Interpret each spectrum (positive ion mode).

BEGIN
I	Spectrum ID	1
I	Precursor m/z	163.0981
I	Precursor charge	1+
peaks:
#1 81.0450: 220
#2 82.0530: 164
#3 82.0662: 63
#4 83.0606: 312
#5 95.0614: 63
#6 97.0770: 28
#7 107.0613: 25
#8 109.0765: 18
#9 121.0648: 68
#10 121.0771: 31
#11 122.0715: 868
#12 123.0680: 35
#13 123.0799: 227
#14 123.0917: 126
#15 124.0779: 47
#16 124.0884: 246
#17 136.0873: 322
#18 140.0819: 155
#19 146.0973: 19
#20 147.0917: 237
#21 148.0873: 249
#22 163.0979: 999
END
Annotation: The ion is C8H11N4+. Confidence 1.00. RT = 6.6 min.
Fragment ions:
  163.0979 precursor
  136.0873 C7H10N3+ (loss of HCN)
  123.0917 C7H11N2+ (loss of CN2)
  123.0799 C6H9N3+•
  122.0715 C6H8N3+ (loss of C2H3N)
  95.0614 C5H7N2+ (loss of C3H4N2)
  83.0606 C4H7N2+ (loss of C4H4N2)
  82.0662 C5H8N+ (loss of C3H3N3)
  81.0450 C4H5N2+ (loss of C4H6N2)

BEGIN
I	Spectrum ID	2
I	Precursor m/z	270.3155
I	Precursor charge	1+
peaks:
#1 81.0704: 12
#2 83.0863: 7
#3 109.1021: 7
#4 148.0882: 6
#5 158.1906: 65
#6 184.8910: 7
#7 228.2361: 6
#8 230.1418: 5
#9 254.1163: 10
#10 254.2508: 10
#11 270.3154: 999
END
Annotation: The ion is C18H40N+. Confidence 0.99. RT = 5.1 min.
Fragment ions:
  270.3154 precursor
  158.1906 C10H24N+
  83.0863 C6H11+

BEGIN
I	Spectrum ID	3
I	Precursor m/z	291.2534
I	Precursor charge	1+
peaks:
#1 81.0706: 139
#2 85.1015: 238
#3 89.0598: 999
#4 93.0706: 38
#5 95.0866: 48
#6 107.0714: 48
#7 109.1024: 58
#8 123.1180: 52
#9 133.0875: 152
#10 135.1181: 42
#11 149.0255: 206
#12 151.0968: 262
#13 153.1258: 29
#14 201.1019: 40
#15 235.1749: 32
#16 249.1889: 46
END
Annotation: Likely formula C16H34O4 ([M+H]+, ion C16H35O4+). Confidence 0.95. RT = 5.2 min.
Structure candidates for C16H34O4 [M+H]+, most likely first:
  2-[2-(2-decoxyethoxy)ethoxy]ethanol, CCCCCCCCCCOCCOCCOCCO (0.30)
  2-[2-[2-(8-methylnonoxy)ethoxy]ethoxy]ethanol, CC(C)CCCCCCCOCCOCCOCCO (0.16)
  2-[2-[2-(7-methylnonoxy)ethoxy]ethoxy]ethanol, CCC(C)CCCCCCOCCOCCOCCO (0.06)
  2-[2-[2-(3-methylnonoxy)ethoxy]ethoxy]ethanol, CCCCCCC(C)CCOCCOCCOCCO (0.06)
  other (0.42)
Fragment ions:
  151.0968 C6H15O4+
  135.1181 C10H15+
  123.1180 C9H15+
  107.0714 C4H11O3+
  95.0866 C7H11+
  85.1015 C6H13+
  81.0706 C6H9+

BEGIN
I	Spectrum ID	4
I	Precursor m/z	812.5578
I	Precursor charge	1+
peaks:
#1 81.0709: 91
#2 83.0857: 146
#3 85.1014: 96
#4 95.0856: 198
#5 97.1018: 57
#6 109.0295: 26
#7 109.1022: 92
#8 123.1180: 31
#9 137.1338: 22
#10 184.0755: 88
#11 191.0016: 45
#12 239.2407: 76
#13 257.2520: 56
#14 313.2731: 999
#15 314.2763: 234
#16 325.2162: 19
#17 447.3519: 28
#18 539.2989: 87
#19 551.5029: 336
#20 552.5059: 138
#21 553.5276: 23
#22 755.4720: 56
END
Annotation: Fragments are those of a sulfoquinovosyldiacylglycerol. Mass fits SQDG 16:0_16:0, C41H78O12S, as [M+NH4]+. RT = 5.1 min.
Fragment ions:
  551.5029 C35H67O4+
  313.2731 C19H37O3+
  191.0016 C6H7O5S+
  109.1022 C8H13+
  97.1018 C7H13+
  95.0856 C7H11+
  85.1014 C6H13+
  83.0857 C6H11+
  81.0709 C6H9+

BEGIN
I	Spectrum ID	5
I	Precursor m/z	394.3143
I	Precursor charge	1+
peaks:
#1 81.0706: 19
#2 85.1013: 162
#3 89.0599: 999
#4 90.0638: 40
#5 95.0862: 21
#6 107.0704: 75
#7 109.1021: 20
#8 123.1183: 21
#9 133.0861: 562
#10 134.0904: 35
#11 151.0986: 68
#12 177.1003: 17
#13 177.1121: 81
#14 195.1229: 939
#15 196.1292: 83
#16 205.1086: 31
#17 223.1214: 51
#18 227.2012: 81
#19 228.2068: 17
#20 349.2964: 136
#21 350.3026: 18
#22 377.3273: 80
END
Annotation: Likely formula C20H40O6 ([M+NH4]+, ion C20H44NO6+). Class: Carboxylic acids and derivatives. Confidence 0.92. RT = 5.6 min.
Structure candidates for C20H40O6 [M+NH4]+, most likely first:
  CCCCCCCCCCCOCCOCCOCCOCCOC=O (in silico) (0.11)
  CCCCCCCCC=COCCOCCOCCOCCOCCO (in silico) (0.03)
  other (0.86)
Fragment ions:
  349.2964 C19H41O5+ (loss of CH3NO)
  195.1229 C8H19O5+
  177.1121 C8H17O4+
  133.0861 C6H13O3+
  107.0704 C4H11O3+
  89.0599 C4H9O2+
  85.1013 C6H13+

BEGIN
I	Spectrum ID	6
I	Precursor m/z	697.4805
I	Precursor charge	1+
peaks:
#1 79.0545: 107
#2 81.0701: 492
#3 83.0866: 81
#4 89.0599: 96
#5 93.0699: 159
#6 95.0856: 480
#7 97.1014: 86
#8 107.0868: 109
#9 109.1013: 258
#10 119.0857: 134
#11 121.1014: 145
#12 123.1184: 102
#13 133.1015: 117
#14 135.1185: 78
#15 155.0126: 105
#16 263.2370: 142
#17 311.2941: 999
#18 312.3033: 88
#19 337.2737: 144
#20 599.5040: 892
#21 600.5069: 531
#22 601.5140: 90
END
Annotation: Likely formula C39H69O8P ([M+H]+, ion C39H70O8P+). Confidence 0.96. RT = 6.0 min.
Fragment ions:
  599.5040 C39H67O4+ (loss of H3PO4)
  337.2737 C21H37O3+
  311.2941 C20H39O2+
  263.2370 C18H31O+
  133.1015 C10H13+
  121.1014 C9H13+
  119.0857 C9H11+
  109.1013 C8H13+
  97.1014 C7H13+
  95.0856 C7H11+
  93.0699 C7H9+
  83.0866 C6H11+
  81.0701 C6H9+
  79.0545 C6H7+

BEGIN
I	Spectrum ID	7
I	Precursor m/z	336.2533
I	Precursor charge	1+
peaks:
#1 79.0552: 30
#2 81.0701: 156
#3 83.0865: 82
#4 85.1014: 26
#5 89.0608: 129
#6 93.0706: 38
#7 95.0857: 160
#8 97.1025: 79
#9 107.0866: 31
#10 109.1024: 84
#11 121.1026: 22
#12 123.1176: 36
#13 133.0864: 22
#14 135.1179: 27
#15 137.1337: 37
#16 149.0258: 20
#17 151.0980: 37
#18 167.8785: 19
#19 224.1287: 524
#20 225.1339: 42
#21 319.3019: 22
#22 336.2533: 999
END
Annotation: The ion is C20H34NO3+. Confidence 0.99. RT = 5.7 min.
Fragment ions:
  336.2533 precursor
  224.1287 C12H18NO3+
  135.1179 C10H15+
  123.1176 C9H15+
  109.1024 C8H13+
  107.0866 C8H11+
  95.0857 C7H11+
  93.0706 C7H9+
  85.1014 C6H13+
  83.0865 C6H11+
  81.0701 C6H9+
  79.0552 C6H7+

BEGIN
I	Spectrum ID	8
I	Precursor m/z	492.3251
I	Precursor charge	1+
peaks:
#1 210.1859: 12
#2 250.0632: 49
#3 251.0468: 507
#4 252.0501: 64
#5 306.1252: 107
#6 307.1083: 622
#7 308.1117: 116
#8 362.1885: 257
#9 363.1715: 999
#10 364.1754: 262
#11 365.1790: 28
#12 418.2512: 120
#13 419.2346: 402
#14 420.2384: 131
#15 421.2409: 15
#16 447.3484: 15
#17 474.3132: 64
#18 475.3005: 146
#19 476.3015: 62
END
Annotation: The ion is C28H47NO4P+. Class: Organic phosphoric acids and derivatives. Confidence 0.98. RT = 5.7 min.
Fragment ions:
  475.3005 C28H44O4P+ (loss of NH3)
  474.3132 C28H45NO3P+ (loss of H2O)
  419.2346 C24H36O4P+ (loss of C4H11N)
  418.2512 C24H37NO3P+ (loss of C4H10O)
  363.1715 C20H28O4P+
  362.1885 C20H29NO3P+
  307.1083 C16H20O4P+
  306.1252 C16H21NO3P+
  251.0468 C12H12O4P+
  250.0632 C12H13NO3P+

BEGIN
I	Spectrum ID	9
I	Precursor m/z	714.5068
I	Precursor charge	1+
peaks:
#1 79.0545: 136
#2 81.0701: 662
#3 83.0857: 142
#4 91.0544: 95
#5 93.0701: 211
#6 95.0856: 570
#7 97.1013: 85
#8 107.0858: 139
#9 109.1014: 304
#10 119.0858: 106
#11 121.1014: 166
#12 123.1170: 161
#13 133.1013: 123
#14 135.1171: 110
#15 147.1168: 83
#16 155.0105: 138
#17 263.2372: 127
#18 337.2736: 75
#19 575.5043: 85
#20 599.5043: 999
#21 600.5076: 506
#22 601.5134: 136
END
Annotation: The ion is C39H73NO8P+. Confidence 0.96. RT = 6.2 min.
Fragment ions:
  575.5043 C37H67O4+
  337.2736 C21H37O3+
  263.2372 C18H31O+
  155.0105 C3H8O5P+
  147.1168 C11H15+
  135.1171 C10H15+
  133.1013 C10H13+
  123.1170 C9H15+
  121.1014 C9H13+
  119.0858 C9H11+
  109.1014 C8H13+
  107.0858 C8H11+
  97.1013 C7H13+
  95.0856 C7H11+
  93.0701 C7H9+
  91.0544 C7H7+
  83.0857 C6H11+
  81.0701 C6H9+
  79.0545 C6H7+

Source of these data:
Organism: Zea mays
Instrument: Q-Exactive
Preparation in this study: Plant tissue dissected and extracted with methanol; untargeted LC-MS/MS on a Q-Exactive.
Treatment: untreated control
Extract: methanol
Material: corn plant tissue
Project: Corn-Bacillus Interaction V
Keywords: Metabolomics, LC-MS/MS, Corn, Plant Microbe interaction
